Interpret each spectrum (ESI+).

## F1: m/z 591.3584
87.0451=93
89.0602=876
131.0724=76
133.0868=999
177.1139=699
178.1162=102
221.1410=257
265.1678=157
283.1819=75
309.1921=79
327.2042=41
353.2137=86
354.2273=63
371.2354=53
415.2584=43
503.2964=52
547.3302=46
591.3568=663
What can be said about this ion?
Fragment formulas: 177.1139 C8H17O4+, 133.0868 C6H13O3+, 89.0602 C4H9O2+. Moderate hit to HO-PEG13-OH, OCCOCCOCCOCCOCCOCCOCCOCCOCCOCCOCCOCCOCCO; C26H54O14 as [M+H]+. The formula is firmer than the structure. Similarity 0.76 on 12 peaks. Elutes at 4.4 min.

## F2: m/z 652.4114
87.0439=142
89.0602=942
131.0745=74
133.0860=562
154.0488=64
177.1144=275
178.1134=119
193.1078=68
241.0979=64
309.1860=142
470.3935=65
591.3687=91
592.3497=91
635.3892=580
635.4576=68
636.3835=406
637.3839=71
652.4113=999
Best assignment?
Assigned ions: 636.3835 C27H58NO15+, 635.3892 C28H59O15+, 177.1144 C8H17O4+, 133.0860 C6H13O3+, 89.0602 C4H9O2+, 87.0439 C4H7O2+. The ion is C28H62NO15+. Elutes at 4.5 min.

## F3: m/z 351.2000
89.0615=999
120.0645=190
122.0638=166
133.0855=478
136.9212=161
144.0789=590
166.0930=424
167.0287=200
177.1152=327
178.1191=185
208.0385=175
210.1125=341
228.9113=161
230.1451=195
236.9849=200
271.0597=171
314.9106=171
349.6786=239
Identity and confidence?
Unassigned. Elutes at 4.6 min.

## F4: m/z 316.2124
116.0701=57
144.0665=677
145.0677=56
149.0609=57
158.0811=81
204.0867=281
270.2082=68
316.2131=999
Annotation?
Main product ions: 270.2082 C15H28NO3+, 204.0867 C8H14NO5+, 158.0811 C7H12NO3+, 144.0665 C6H10NO3+. Ion C16H30NO5+, likely [M+H]+ of C16H29NO5; structure open. Likely class: Carboxylic acids and derivatives. Elutes at 5.6 min.

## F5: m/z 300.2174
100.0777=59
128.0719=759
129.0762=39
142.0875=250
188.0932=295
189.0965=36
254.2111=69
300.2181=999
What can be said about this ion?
Fragment formulas: 254.2111 C15H28NO2+, 188.0932 C8H14NO4+, 142.0875 C7H12NO2+, 128.0719 C6H10NO2+. Ion C16H30NO4+, likely [M+H]+ of C16H29NO4; structure open. Likely class: Carboxylic acids and derivatives. Elutes at 5.8 min.
Structure candidates for C16H29NO4 [M+H]+, most likely first: 4-(2-ethylhexoxy)-4-oxo-2-pyrrolidin-1-ylbutanoic acid, CCCCC(CC)COC(=O)CC(C(=O)O)N1CCCC1, p=0.22 | CCCCC(CC)COC(=O)CCN1CCCC1C(=O)O (in silico), p=0.08 | none of these, p=0.70

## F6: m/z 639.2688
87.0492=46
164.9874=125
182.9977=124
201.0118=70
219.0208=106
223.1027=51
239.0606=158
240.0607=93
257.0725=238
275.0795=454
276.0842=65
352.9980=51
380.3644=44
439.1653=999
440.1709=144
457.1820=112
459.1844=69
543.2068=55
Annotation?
Ion C35H38F3N2O6+; neutral C35H37F3N2O6, RDBE 17; structure open. Elutes at 6.0 min.

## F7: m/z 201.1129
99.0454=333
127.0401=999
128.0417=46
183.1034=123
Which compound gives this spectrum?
The ion is C10H17O4+. This ion alone may not settle the call. Elutes at 6.0 min.

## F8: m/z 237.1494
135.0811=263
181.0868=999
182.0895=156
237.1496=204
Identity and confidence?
Fragment formulas: 181.0868 C10H13O3+, 135.0811 C9H11O+. The ion is C14H21O3+. Elutes at 6.3 min.

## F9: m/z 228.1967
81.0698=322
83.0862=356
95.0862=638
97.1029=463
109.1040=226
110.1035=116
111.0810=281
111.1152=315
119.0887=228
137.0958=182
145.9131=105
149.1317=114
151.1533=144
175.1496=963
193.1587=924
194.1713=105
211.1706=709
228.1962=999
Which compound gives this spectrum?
Main product ions: 211.1706 C13H23O2+, 193.1587 C13H21O+, 175.1496 C13H19+. The ion is C13H26NO2+. Likely class: Fatty Acyls. Elutes at 6.3 min.

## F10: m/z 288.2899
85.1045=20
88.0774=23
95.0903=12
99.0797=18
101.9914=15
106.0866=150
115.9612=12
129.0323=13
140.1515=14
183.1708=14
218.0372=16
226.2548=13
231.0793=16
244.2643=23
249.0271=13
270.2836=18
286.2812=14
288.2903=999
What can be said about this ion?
Peaks explained: 244.2643 C15H34NO+, 106.0866 C4H12NO2+, 88.0774 C4H10NO+. The ion is C17H38NO2+. Elutes at 7.0 min.
Structure candidates for C17H34O2 [M+NH4]+, most likely first: Methyl hexadecanoate, CCCCCCCCCCCCCCCC(=O)OC, p=0.26 | FA 17:0, CCCCCCCCCCCCCCCCC(=O)O, p=0.18 | none of these, p=0.56

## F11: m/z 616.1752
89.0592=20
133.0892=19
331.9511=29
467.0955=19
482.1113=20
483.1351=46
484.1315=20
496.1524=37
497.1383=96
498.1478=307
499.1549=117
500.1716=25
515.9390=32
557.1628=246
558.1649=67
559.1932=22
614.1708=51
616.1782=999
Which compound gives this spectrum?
Unassigned. Elutes at 7.3 min.

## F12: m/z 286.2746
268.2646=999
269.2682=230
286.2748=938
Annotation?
Ion C17H36NO2+, likely [M+H]+ of C17H35NO2; structure open. Elutes at 7.3 min.

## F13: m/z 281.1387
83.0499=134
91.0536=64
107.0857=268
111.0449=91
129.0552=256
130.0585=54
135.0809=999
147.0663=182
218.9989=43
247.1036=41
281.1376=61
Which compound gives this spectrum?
Fragment formulas: 135.0809 C9H11O+, 107.0857 C8H11+. The ion is C15H21O5+. Elutes at 7.5 min.
Structure candidates for C15H22O6 [M+H-H2O]+, most likely first: Cc1ccc(C2OC(CO)C(O)C(C(O)CO)O2)cc1C, p=0.10 | Cc1ccc(C2OCC(O)C(C(O)C(O)CO)O2)cc1C, p=0.05 | none of these, p=0.85

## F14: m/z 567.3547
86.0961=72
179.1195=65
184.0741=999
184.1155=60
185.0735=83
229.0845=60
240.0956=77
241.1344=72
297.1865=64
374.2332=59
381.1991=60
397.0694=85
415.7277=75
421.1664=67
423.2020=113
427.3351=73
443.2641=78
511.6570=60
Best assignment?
No annotation. Elutes at 7.7 min.

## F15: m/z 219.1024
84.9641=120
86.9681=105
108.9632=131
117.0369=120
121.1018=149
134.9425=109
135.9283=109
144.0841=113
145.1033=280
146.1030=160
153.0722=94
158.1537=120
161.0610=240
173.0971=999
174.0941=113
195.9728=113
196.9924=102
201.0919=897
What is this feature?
Fragments: 201.0919 C13H13O2+, 173.0971 C12H13O+, 161.0610 C10H9O2+, 145.1033 C11H13+, 121.1018 C9H13+. The ion is C13H15O3+. Elutes at 7.8 min.

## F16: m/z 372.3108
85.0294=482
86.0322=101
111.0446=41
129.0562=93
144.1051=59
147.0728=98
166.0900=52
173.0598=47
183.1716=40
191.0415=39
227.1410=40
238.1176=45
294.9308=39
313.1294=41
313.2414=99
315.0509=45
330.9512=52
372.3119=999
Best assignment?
Fragment formulas: 313.2414 C18H33O4+, 129.0562 C6H9O3+, 111.0446 C6H7O2+, 85.0294 C4H5O2+. The ion is C21H42NO4+. Likely class: Fatty Acyls. Elutes at 8.0 min.

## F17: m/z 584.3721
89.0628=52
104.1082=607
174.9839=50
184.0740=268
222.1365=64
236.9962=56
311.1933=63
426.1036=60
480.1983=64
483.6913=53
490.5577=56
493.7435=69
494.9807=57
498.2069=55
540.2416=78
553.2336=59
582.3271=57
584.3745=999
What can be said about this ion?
[M+H]+ of LPC 23:5, C31H54NO7P (rule-based lipid annotation). The chain is known only by its carbons and double bonds. Elutes at 8.1 min.

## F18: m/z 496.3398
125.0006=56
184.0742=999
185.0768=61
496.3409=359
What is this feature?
Fragment formulas: 184.0742 C5H15NO4P+, 125.0006 C2H6O4P+. The ion is C24H51NO7P+. Likely class: Glycerophospholipids. Elutes at 8.3 min.

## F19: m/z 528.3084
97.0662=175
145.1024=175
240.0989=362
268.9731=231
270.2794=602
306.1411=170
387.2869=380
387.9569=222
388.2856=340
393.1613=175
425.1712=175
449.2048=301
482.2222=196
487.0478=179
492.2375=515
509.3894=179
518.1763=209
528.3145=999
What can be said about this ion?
Assigned ions: 388.2856 C24H38NO3+, 270.2794 C17H36NO+, 240.0989 C8H19NO5P+, 145.1024 C11H13+, 97.0662 C6H9O+. LPE 22:5, C27H46NO7P, [M+H]+; lysophosphatidylethanolamine by its class-specific fragments. Elutes at 8.3 min.

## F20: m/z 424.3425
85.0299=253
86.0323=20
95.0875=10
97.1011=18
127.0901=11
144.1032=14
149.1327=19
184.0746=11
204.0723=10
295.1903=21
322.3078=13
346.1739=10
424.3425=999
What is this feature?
Fragment formulas: 295.1903 C17H27O4+, 149.1327 C11H17+, 85.0299 C4H5O2+. The ion is C25H46NO4+. Likely class: Fatty Acyls. Elutes at 8.5 min.

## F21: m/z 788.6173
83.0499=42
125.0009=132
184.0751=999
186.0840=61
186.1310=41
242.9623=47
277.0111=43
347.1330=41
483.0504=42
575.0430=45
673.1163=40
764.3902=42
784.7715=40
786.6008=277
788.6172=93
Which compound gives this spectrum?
Fragment formulas: 125.0009 C2H6O4P+, 83.0499 C5H7O+. Fragments are those of a phosphatidylcholine. Mass fits PC 36:1, C44H86NO8P, as [M+H]+. Elutes at 8.7 min.

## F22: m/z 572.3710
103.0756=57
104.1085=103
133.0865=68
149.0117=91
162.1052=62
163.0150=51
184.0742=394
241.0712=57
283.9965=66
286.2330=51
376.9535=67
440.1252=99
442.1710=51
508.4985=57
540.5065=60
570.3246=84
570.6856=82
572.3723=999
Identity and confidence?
Fragment formulas: 184.0742 C5H15NO4P+, 163.0150 C5H8O4P+, 104.1085 C5H14NO+, 103.0756 C5H11O2+. Level 3: LPC 22:4 | C30H54NO7P | [M+H]+. Elutes at 8.7 min.

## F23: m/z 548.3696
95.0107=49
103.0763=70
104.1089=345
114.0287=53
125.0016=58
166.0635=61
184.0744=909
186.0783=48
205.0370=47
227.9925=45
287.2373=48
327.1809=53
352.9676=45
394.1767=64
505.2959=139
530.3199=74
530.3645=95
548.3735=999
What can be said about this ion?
Main product ions: 184.0744 C5H15NO4P+, 104.1089 C5H14NO+. Level 3: LPC 20:2 | C28H54NO7P | [M+H]+. Elutes at 8.8 min.

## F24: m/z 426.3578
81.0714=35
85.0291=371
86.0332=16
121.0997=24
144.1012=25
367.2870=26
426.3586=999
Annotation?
Assigned ions: 367.2870 C22H39O4+, 85.0291 C4H5O2+, 81.0714 C6H9+. [M+H]+ of CAR 18:1, C25H47NO4 (rule-based lipid annotation). Double-bond position and branching are not determined. Elutes at 9.1 min.

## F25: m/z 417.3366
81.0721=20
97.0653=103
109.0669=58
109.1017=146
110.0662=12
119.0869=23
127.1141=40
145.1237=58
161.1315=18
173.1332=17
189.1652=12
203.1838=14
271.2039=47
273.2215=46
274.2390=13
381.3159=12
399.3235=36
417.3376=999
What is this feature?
Main product ions: 273.2215 C19H29O+, 173.1332 C13H17+, 145.1237 C8H17O2+, 119.0869 C9H11+, 109.1017 C8H13+, 97.0653 C6H9O+. Ion C27H45O3+, likely [M+H]+ of C27H44O3; structure open. Likely class: Steroids and steroid derivatives. Elutes at 9.4 min.
Structure candidates for C27H44O3 [M+H]+, most likely first: 20,22-Dihydroxycholest-4-en-3-one, CC(C)CCC(O)C(C)(O)C1CCC2C3CCC4=CC(=O)CCC4(C)C3CCC21C, p=0.31 | CC(C(O)CCC(C)(C)O)C1CCC2C3CCC4=CC(=O)CCC4(C)C3CCC12C, p=0.09 | CC(C)CC(O)CC(C)(O)C1CCC2C3CCC4=CC(=O)CCC4(C)C3CCC21C, p=0.08 | stachsterol, CC(C)(O)CCCC(C)(O)C1CCC2C3CCC4=CC(=O)CCC4(C)C3CCC21C, p=0.04 | none of these, p=0.48

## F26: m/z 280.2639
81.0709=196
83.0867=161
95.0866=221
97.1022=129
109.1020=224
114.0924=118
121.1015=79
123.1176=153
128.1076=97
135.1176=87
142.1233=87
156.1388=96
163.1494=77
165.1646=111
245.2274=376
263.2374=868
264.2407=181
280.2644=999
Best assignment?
Assigned ions: 263.2374 C18H31O+, 245.2274 C18H29+. The ion is C18H34NO+. Elutes at 9.6 min.

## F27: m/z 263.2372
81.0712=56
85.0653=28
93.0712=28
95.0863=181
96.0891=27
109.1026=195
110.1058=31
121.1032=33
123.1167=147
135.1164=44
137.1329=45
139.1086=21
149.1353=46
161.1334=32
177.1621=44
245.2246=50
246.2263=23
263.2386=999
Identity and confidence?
Fragment formulas: 109.1026 C8H13+, 95.0863 C7H11+. The ion is C18H31O+. Elutes at 9.7 min.

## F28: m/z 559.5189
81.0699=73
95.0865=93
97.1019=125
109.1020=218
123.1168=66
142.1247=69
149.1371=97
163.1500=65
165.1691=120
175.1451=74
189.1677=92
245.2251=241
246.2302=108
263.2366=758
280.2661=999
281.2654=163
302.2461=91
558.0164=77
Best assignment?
Assigned ions: 280.2661 C18H34NO+, 263.2366 C18H31O+, 245.2251 C13H29N2O2+, 109.1020 C8H13+, 97.1019 C7H13+, 95.0865 C7H11+. The ion is C36H67N2O2+. Elutes at 9.8 min.

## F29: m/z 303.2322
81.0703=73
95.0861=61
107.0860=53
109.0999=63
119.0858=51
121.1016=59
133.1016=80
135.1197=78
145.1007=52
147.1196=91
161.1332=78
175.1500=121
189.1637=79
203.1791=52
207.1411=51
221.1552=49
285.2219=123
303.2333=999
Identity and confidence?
The ion is C20H31O2+. Elutes at 9.8 min.

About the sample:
Organism or sample type: Mus musculus
MS platform: maXis 4G
Material: peripheral blood plasma
Extract: methanol
Dose: undiluted
Setting: germ-free
Data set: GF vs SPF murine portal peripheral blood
Keywords: blood, mouse, bile acids, portal, peripheral, SPF
